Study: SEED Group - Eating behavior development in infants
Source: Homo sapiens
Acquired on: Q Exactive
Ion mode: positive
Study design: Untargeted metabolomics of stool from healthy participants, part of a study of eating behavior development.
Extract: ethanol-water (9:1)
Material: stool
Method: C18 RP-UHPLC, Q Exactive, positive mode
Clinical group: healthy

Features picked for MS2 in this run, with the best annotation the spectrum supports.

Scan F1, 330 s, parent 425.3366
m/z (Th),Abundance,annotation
59.0496,61,C3H7O+
81.0700,77,C6H9+
84.0809,106,C5H10N+
91.0542,50,C7H7+
93.0699,49,C7H9+
95.0855,86,C7H11+
107.0856,52,C8H11+
109.1011,70,C8H13+
121.1013,47,
133.1011,61,
149.0961,58,C10H13O+
151.0754,184,C9H11O2+
165.0911,123,C10H13O2+
177.0910,131,C11H13O2+
191.1066,212,C12H15O2+
205.1224,57,C13H17O2+
280.2629,121,C18H34NO+
298.2734,496,C18H36NO2+
348.2900,262,C22H38NO2+
357.1475,114,
379.1624,78,
379.6643,55,
407.3299,67,
408.3111,716,C24H42NO4+
409.3152,78,
419.1673,61,
420.1722,82,
425.3375,1000,C24H45N2O4+ precursor
Assignment: Composition C24H45N2O4+; not identified further.

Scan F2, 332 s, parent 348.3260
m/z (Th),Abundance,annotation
58.0656,148,C3H8N+
91.0542,462,C7H7+
92.0575,15,
256.2634,246,C16H34NO+
257.2668,23,
348.3264,1000,C23H42NO+ precursor
Assignment: Composition C23H42NO+; not identified further. Likely class: Benzene and substituted derivatives.

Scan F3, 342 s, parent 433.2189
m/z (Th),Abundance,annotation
67.0546,125,C5H7+
79.0544,90,C6H7+
81.0700,260,C6H9+
89.0598,281,C4H9O2+
93.0699,162,C7H9+
95.0855,249,C7H11+
105.0699,166,C8H9+
107.0855,172,C8H11+
109.1012,176,C8H13+
119.0855,237,C9H11+
121.1012,180,
133.0860,172,
133.1010,183,
135.1171,120,C10H15+
137.0596,100,C8H9O2+
147.1168,158,C11H15+
151.0753,135,C9H11O2+
165.0911,714,C10H13O2+
175.1482,229,C13H19+
177.0912,136,C11H13O2+
177.1640,171,C13H21+
191.1067,109,C12H15O2+
203.1060,104,C13H15O2+
205.1223,140,C13H17O2+
313.1767,182,C18H26NaO3+
373.1989,521,C20H30NaO5+
387.1498,112,
433.2195,1000,C22H34NaO7+ precursor
Assignment: Ion C22H34NaO7+, likely [M+Na]+ of C22H34O7; structure open.

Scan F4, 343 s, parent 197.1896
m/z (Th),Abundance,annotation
55.0547,238,C4H7+
57.0703,898,C4H9+
67.0545,362,C5H7+
69.0702,164,C5H9+
71.0494,97,C4H7O+
71.0858,1000,C5H11+
81.0700,916,C6H9+
83.0856,544,C6H11+
85.0648,58,C5H9O+
95.0855,889,C7H11+
96.0887,37,
97.1012,292,C7H13+
105.0335,36,
109.1012,534,C8H13+
115.1117,34,
123.1168,420,C9H15+
137.1324,42,C10H17+
141.1273,693,C9H17O+
142.1308,40,
174.9851,42,
179.1794,86,C13H23+
197.1899,361,C13H25O+ precursor
Assignment: Ion C13H25O+, likely [M+H]+ of C13H24O; structure open.

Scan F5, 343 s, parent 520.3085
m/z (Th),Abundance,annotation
59.0495,203,C3H7O+
67.0545,254,C5H7+
69.0702,216,C5H9+
79.0545,162,C6H7+
81.0700,451,C6H9+
85.0285,201,C4H5O2+
86.0964,160,C5H12N+
89.0597,581,C4H9O2+
91.0541,144,C7H7+
93.0700,294,C7H9+
95.0854,423,C7H11+
105.0698,217,C8H9+
107.0856,204,C8H11+
109.1014,200,C8H13+
119.0854,478,C9H11+
121.1011,247,
133.0861,377,
133.1009,398,
135.1167,158,C10H15+
147.1171,236,C11H15+
165.0911,578,C10H13O2+
175.1480,1000,C13H19+
176.1510,145,
195.0031,251,
205.1224,168,C13H17O2+
447.3459,162,
457.2969,187,
492.4028,173,
Assignment: Composition C23H47NNaO10+; not identified further. This ion alone may not settle the call.

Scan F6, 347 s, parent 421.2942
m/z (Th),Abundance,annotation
81.0700,48,C6H9+
93.0699,31,
95.0855,62,C7H11+
107.0856,30,
109.1012,34,
121.1011,39,
135.1166,31,
149.1327,31,
151.0754,726,C9H11O2+
152.0788,33,
177.0910,228,C11H13O2+
191.1066,1000,C12H15O2+
192.1101,51,
205.1224,391,C13H17O2+
385.2744,35,
Assignment: Composition C25H41O5+; not identified further.

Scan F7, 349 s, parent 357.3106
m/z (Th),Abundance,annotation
57.0703,39,C4H9+
59.0496,36,C3H7O+
67.0545,65,C5H7+
69.0702,62,C5H9+
79.0544,32,C6H7+
81.0700,107,C6H9+
83.0857,46,C6H11+
84.0809,1000,C5H10N+
85.0285,221,
93.0700,63,C7H9+
95.0855,119,C7H11+
107.0855,72,C8H11+
109.1012,83,C8H13+
121.1012,93,
129.1022,157,C6H13N2O+
130.0863,175,C6H12NO2+
133.1010,31,
135.1166,67,C10H15+
147.1127,99,C6H15N2O2+
149.1325,42,
161.1330,32,C12H17+
177.1641,40,
294.2786,86,
303.2323,36,
357.3120,178,C20H41N2O3+ precursor
Assignment: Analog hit: FA 20:4 amide of lysine | [M+H]+ | delta -76.0313 | -C6H4. Ion C20H41N2O3+, neutral C20H40N2O3. Treat the relationship as a lead only.

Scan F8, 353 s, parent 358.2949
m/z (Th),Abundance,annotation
67.0545,51,C5H7+
69.0701,69,C5H9+
81.0700,70,C6H9+
83.0856,37,
85.0285,70,C4H5O2+
86.0965,988,C5H12N+
93.0699,49,C7H9+
95.0855,102,C7H11+
107.0854,52,C8H11+
109.1012,82,C8H13+
121.1011,123,
132.1019,1000,C6H14NO2+
135.1167,89,C10H15+
177.1637,40,C13H21+
191.1793,62,C14H23+
294.2785,58,C19H36NO+
340.2848,281,C20H38NO3+
Assignment: Composition C20H40NO4+; not identified further. Likely class: Carboxylic acids and derivatives.

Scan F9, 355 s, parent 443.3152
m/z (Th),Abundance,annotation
69.0701,60,C5H9+
81.0700,117,C6H9+
83.0856,45,C6H11+
93.0698,64,C7H9+
95.0854,140,C7H11+
107.0855,59,C8H11+
109.1012,144,C8H13+
119.0855,59,C9H11+
121.1011,93,
123.1167,83,C9H15+
133.1010,51,
135.1166,83,C10H15+
147.1166,43,C11H15+
149.0961,95,C10H13O+
149.1326,48,C11H17+
151.0753,485,C9H11O2+
153.1275,43,C10H17O+
165.0910,1000,C10H13O2+
166.0946,48,
177.0909,113,C11H13O2+
189.1634,63,C14H21+
191.1065,125,C12H15O2+
203.1064,74,C13H15O2+
205.1223,233,C13H17O2+
217.1227,42,C14H17O2+
221.1172,137,C13H17O3+
231.1376,46,C15H19O2+
425.3463,68,
Assignment: Composition C28H43O4+; not identified further. Likely class: Prenol lipids.

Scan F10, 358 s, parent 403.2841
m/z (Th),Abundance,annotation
81.0700,46,C6H9+
95.0855,48,C7H11+
151.0754,1000,C9H11O2+
152.0787,35,
165.0911,39,
177.0910,165,C11H13O2+
191.1066,627,C12H15O2+
205.1223,242,C13H17O2+
207.1743,46,C14H23O+
Assignment: Composition C25H39O4+; not identified further. Likely class: Prenol lipids.

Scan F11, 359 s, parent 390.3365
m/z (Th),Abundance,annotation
58.0656,237,C3H8N+
91.0542,589,C7H7+
92.0574,19,
149.0233,28,
298.2733,261,C18H36NO2+
299.2769,21,
390.3368,1000,C25H44NO2+ precursor
Assignment: Ion C25H44NO2+, likely [M]+ of C25H44NO2; structure open. Likely class: Benzene and substituted derivatives.
Structure candidates for C25H44NO2 [M]+, most likely first: 0.20 C[N+](C)(CCCCCCCCCCCCCCCC(=O)O)Cc1ccccc1 (in silico); 0.03 COC(=O)CCCCCCCCCCCCCC[N+](C)(C)Cc1ccccc1 (in silico); 0.77 none of these

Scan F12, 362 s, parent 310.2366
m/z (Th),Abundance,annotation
55.0546,82,C4H7+
57.0704,83,C4H9+
67.0546,165,C5H7+
69.0702,112,C5H9+
71.0857,78,C5H11+
79.0544,57,C6H7+
81.0700,192,C6H9+
83.0856,94,C6H11+
86.0965,1000,C5H12N+
89.0598,120,
91.0541,98,C7H7+
93.0699,116,C7H9+
95.0855,398,C7H11+
97.1013,60,C7H13+
105.0698,111,C8H9+
107.0854,81,C8H11+
109.1012,118,C8H13+
119.0855,215,C9H11+
121.1012,95,
132.1018,757,C6H14NO2+
133.1009,125,
135.1164,86,C10H15+
151.0966,70,
161.1325,282,C12H17+
179.1429,75,C12H19O+
264.2324,80,C17H30NO+
292.2265,320,C18H30NO2+
310.2361,387,C18H32NO3+ precursor
Assignment: Composition C18H32NO3+; not identified further. Likely class: Carboxylic acids and derivatives.

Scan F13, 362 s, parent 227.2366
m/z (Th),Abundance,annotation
55.0547,423,C4H7+
57.0703,406,C4H9+
67.0545,115,C5H7+
69.0702,1000,C5H9+
71.0858,225,C5H11+
79.0543,49,
81.0700,179,C6H9+
83.0856,758,C6H11+
85.1012,115,C6H13+
90.9768,43,
93.0699,84,
95.0855,258,C7H11+
97.0647,50,
97.1012,751,C7H13+
98.9753,122,
107.0854,72,
109.1011,130,C8H13+
111.0805,39,
111.1168,311,C8H15+
116.9858,130,
121.1011,109,
125.1323,57,C9H17+
134.9964,111,
135.1167,103,
149.1324,43,
177.0067,107,
191.1793,113,
209.1894,37,
Assignment: Ion C15H31O+, likely [M+H]+ of C15H30O; structure open.

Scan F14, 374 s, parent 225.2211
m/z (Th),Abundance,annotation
55.0547,146,C4H7+
57.0703,560,C4H9+
67.0545,308,C5H7+
69.0701,438,C5H9+
71.0494,77,C4H7O+
71.0858,599,C5H11+
81.0700,812,C6H9+
83.0856,484,C6H11+
85.0647,39,
85.1012,36,
95.0855,1000,C7H11+
96.0887,38,
97.1011,218,C7H13+
109.1012,613,C8H13+
111.1168,91,C8H15+
123.1167,350,C9H15+
137.1323,75,C10H17+
141.1273,438,C9H17O+
143.1430,33,
151.1481,54,C11H19+
207.2107,101,C15H27+
225.2212,191,C15H29O+ precursor
Assignment: Composition C15H29O+; not identified further.

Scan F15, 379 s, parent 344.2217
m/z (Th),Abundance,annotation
67.0545,115,C5H7+
81.0700,83,C6H9+
89.0597,99,
91.0542,33,
95.0855,150,C7H11+
109.1011,55,C8H13+
119.0854,32,
120.0807,1000,C8H10N+
121.0841,35,
133.0858,63,
161.1324,44,C12H17+
166.0862,631,C9H12NO2+
298.2158,252,C20H28NO+
344.2228,50,C21H30NO3+ precursor
Assignment: Ion C21H30NO3+, likely [M+H]+ of C21H29NO3; structure open. Likely class: Carboxylic acids and derivatives.

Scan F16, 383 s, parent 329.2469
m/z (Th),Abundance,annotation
57.0703,138,
67.0545,281,C5H7+
69.0702,189,C5H9+
79.0545,236,C6H7+
81.0700,445,C6H9+
83.0857,147,
89.0597,201,
91.0542,303,C7H7+
93.0699,434,C7H9+
95.0855,394,C7H11+
105.0699,239,C8H9+
107.0855,339,C8H11+
109.1012,274,C8H13+
117.0698,392,C9H9+
119.0854,272,C9H11+
121.1012,303,
131.0854,432,C10H11+
133.1009,246,
135.1168,237,C10H15+
145.1010,265,C11H13+
147.1169,198,C11H15+
149.1326,312,C11H17+
159.1168,292,C12H15+
161.1325,133,C12H17+
173.1324,257,C13H17+
187.1483,150,C14H19+
201.1639,158,C15H21+
329.2473,1000,C22H33O2+ precursor
Assignment: FA 22:6, C22H32O2, [M+H]+ (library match). Class: fatty acid.

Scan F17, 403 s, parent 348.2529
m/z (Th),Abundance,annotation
57.0704,45,C4H9+
71.0857,32,C5H11+
81.0700,40,C6H9+
95.0855,64,C7H11+
109.1011,31,C8H13+
120.0808,1000,C8H10N+
121.0843,40,
166.0863,734,C9H12NO2+
167.0896,33,
Assignment: [M+H]+ of N-Dodecanoylphenylalanine (C21H33NO3); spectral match. CCCCCCCCCCCC(=O)NC(Cc1ccccc1)C(=O)O Chain isomers are possible.

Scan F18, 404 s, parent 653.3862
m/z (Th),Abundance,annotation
57.0703,13,C4H9+
71.0857,21,C5H11+
73.0286,13,C3H5O2+
85.1012,15,C6H13+
87.0441,37,C4H7O2+
89.0597,95,C4H9O2+
96.9899,12,C2H2NaO3+
111.0418,36,C4H8NaO2+
121.0645,12,C8H9O+
126.0289,18,
133.0859,52,
141.0157,21,C4H6NaO4+
155.0677,21,C6H12NaO3+
169.0469,13,C6H10NaO4+
177.1126,15,C8H17O4+
185.0418,21,C6H10NaO5+
199.0942,13,C8H16NaO4+
213.0732,29,C8H14NaO5+
229.0686,16,C8H14NaO6+
243.1195,13,C10H20NaO5+
271.1516,23,C12H24NaO5+
287.1462,12,C12H24NaO6+
301.1244,20,C12H22NaO7+
389.1782,11,C16H30NaO9+
567.2799,14,C27H44NaO11+
595.3815,107,
596.3832,14,
653.3873,1000,C33H58NaO11+ precursor
Assignment: Ion C33H58NaO11+, likely [M+Na]+ of C33H58O11; structure open. Likely class: Benzene and substituted derivatives.

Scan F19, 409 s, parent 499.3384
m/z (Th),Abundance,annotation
57.0703,9,C4H9+
67.0546,7,
71.0857,10,C5H11+
81.0699,9,C6H9+
87.0440,7,
89.0598,12,
93.0697,6,
95.0854,9,C7H11+
103.0388,7,
107.0851,8,
133.1008,6,
187.0732,16,C10H12NaO2+
317.2457,8,C19H34NaO2+
335.2555,40,C19H36NaO3+
336.2598,8,
481.3286,192,C29H46NaO4+
482.3321,20,
499.3390,1000,C29H48NaO5+ precursor
Assignment: Ion C29H48NaO5+, likely [M+Na]+ of C29H48O5; structure open. Likely class: Prenol lipids.
Structure candidates for C29H48O5 [M+Na]+, most likely first: 0.21 CC1=C(C)C(=O)C(CCC(C)(O)CCCC(C)CCCC(C)CCCC(C)C(=O)O)=C(C)C1=O; 0.09 Cc1c(C)c2c(c(C)c1O)CCC(C)(CCCC(C)CCCC(C)(O)CCCC(C)C(=O)O)O2 (in silico); 0.70 none of these

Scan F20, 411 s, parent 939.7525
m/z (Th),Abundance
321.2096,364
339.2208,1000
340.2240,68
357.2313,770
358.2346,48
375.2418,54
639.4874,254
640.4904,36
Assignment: No confident match or formula.

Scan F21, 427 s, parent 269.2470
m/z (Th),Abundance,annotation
55.0547,167,C4H7+
57.0703,597,C4H9+
67.0545,406,C5H7+
69.0702,526,C5H9+
71.0494,220,C4H7O+
71.0858,573,C5H11+
79.0543,102,C6H7+
81.0700,894,C6H9+
83.0856,412,C6H11+
93.0699,257,C7H9+
95.0854,963,C7H11+
97.1012,307,C7H13+
107.0853,192,C8H11+
109.1012,450,C8H13+
111.1167,158,C8H15+
121.1011,270,
123.1167,326,C9H15+
135.1167,334,C10H15+
137.1325,74,C10H17+
141.1273,700,C9H17O+
149.1325,208,
151.1485,87,C11H19+
163.1481,75,
167.1086,100,
233.2267,178,C17H29+
249.1499,106,
251.2366,326,C17H31O+
269.2472,1000,C17H33O2+ precursor
Assignment: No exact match. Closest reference: FA 16:1 ([M+H]+ 255.2319), shifted by +14.0157 (+CH2). So [M+H]+ of C17H32O2. Suggests one more CH2 (methylated form or homolog). Treat the relationship as a lead only.

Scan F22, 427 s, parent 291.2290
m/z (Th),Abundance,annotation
55.0547,61,C4H7+
56.9652,72,
57.0703,88,C4H9+
61.0287,29,C2H5O2+
67.0545,84,C5H7+
69.0702,83,C5H9+
71.0858,106,C5H11+
81.0700,202,C6H9+
83.0857,28,C6H11+
85.0285,57,C4H5O2+
85.1013,33,C6H13+
89.0595,70,
91.0391,27,
93.0698,32,C7H9+
95.0856,154,C7H11+
107.0855,31,C8H11+
109.1012,123,C8H13+
119.0852,28,C9H11+
131.0013,33,
133.1010,30,
135.1165,69,C10H15+
166.0865,34,
223.1352,28,
227.0955,56,
242.1616,61,
271.1557,63,
273.2567,56,
291.2292,1000,C17H32NaO2+ precursor
Assignment: Composition C17H32NaO2+; not identified further. This ion alone may not settle the call.
